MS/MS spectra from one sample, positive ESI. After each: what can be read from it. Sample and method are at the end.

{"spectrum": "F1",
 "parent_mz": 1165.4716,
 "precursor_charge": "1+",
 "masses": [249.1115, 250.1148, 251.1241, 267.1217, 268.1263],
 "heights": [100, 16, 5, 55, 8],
 "ann": ["C14H17O4+", "", "", "C14H19O5+", ""]}
The ion is C56H77O26+. Class: Lignan glycosides. Elutes at 2.6 min.
Ranked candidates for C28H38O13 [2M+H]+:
- Lyoniresinol 9'-glucoside, COc1cc(C2c3c(cc(OC)c(O)c3OC)CC(CO)C2COC2OC(CO)C(O)C(O)C2O)cc(OC)c1O, p=30%
- Lyoniresinol 9-glucoside, COc1cc(C2c3c(cc(OC)c(O)c3OC)CC(COC3OC(CO)C(O)C(O)C3O)C2CO)cc(OC)c1O, p=12%
- COc1cc(C2c3c(cc(OC)c(OC)c3O)CC(COC3OC(CO)C(O)C(O)C3O)C2CO)cc(O)c1OC, p=3%
- something else, p=55%

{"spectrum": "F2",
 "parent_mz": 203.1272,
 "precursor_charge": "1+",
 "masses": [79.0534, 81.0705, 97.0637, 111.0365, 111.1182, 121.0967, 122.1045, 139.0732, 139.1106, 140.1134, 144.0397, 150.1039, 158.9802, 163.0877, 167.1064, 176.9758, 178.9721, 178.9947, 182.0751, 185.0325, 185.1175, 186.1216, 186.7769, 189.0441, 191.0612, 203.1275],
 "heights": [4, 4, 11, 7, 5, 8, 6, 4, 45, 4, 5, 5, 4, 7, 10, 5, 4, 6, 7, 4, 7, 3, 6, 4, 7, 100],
 "ann": ["C6H7+", "C6H9+", "C6H9O+", "", "", "", "", "", "C9H15O+ (loss of CH2O2 + H2O)", "", "", "C10H14O+•", "", "", "C10H15O2+ (loss of 2 H2O)", "", "", "", "", "", "C10H17O3+ (loss of H2O)", "", "", "", "", "precursor"]}
C10H19O4+; most likely C10H18O4 as [M+H]+. No structure assigned. Elutes at 3.4 min.

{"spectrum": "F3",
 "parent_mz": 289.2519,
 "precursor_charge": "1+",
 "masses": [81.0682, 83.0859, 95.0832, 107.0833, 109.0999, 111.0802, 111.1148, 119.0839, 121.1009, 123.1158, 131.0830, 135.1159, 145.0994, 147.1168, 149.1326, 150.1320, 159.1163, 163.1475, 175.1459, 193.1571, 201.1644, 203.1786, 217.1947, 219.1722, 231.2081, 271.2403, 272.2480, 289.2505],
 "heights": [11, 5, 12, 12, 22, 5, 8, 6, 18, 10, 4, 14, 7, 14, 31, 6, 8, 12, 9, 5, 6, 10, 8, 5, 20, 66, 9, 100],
 "ann": ["", "C6H11+", "", "", "C8H13+", "C7H11O+", "", "C9H11+", "C9H13+", "C9H15+", "", "C10H15+", "C11H13+", "C11H15+", "C11H17+", "", "C12H15+", "C12H19+", "", "C13H21O+ (loss of C7H12)", "C15H21+ (loss of C5H12O)", "C15H23+ (loss of C5H10O)", "C16H25+ (loss of C4H8O)", "C15H23O+ (loss of C5H10)", "C17H27+ (loss of C3H6O)", "C20H31+ (loss of H2O)", "C20H32+•", "precursor"]}
The ion is C20H33O+. Elutes at 5.9 min.

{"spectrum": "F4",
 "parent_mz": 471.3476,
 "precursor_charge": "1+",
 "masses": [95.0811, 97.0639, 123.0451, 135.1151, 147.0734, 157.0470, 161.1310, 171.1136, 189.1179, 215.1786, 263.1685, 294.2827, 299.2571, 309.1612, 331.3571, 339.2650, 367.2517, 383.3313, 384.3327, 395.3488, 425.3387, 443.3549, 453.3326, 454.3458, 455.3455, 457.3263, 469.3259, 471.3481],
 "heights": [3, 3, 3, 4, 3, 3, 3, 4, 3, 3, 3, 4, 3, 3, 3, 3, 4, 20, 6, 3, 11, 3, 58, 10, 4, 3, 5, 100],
 "ann": ["", "C6H9O+", "", "C10H15+", "", "", "C12H17+", "", "", "C16H23+", "", "", "C18H35O3+", "", "", "C24H35O+", "", "C27H43O+ (loss of C3H4O3)", "", "", "C29H45O2+ (loss of CH2O2)", "", "C30H45O3+ (loss of H2O)", "C30H46O3+•", "", "C29H45O4+ (loss of CH2)", "", "precursor"]}
The ion is C30H47O4+. Elutes at 7.0 min.

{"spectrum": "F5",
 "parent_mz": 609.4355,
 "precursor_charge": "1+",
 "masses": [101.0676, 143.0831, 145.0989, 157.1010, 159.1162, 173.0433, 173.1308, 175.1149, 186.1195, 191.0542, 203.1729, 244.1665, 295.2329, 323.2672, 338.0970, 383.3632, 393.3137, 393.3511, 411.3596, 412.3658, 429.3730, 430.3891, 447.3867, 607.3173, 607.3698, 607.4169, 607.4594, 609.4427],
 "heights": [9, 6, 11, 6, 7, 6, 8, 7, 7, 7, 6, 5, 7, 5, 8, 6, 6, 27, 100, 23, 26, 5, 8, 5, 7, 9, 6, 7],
 "ann": ["", "", "", "C12H13+", "C12H15+", "C7H9O5+", "C13H17+", "", "", "C7H11O6+", "", "", "", "", "", "C28H47+", "", "", "C29H47O+", "", "C29H49O2+", "", "", "", "", "", "", ""]}
The ion is C35H61O8+. Class: Steroids and steroid derivatives. Elutes at 7.4 min.

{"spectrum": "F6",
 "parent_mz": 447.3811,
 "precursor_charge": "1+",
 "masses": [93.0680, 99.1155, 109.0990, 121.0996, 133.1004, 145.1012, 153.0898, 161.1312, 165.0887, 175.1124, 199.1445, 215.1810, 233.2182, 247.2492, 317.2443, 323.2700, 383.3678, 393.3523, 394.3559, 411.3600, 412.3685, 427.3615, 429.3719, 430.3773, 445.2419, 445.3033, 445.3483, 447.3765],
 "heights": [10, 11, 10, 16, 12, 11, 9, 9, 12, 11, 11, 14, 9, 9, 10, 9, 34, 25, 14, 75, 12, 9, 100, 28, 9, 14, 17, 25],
 "ann": ["", "C7H15+", "", "C9H13+", "C10H13+", "C11H13+", "C9H13O2+", "C12H17+", "", "", "", "", "", "", "C21H33O2+", "", "C28H47+ (loss of CH2O2 + H2O)", "C29H45+ (loss of 3 H2O)", "C29H46+•", "C29H47O+ (loss of 2 H2O)", "C29H48O+•", "", "C29H49O2+ (loss of H2O)", "", "", "", "", "precursor"]}
The ion is C29H51O3+. Elutes at 7.5 min.

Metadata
Organism or sample type: Homo sapiens
Instrument: maXis
Study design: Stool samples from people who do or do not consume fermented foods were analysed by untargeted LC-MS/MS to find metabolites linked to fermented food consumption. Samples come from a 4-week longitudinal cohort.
Material: feces
Project: Danone fermentation study
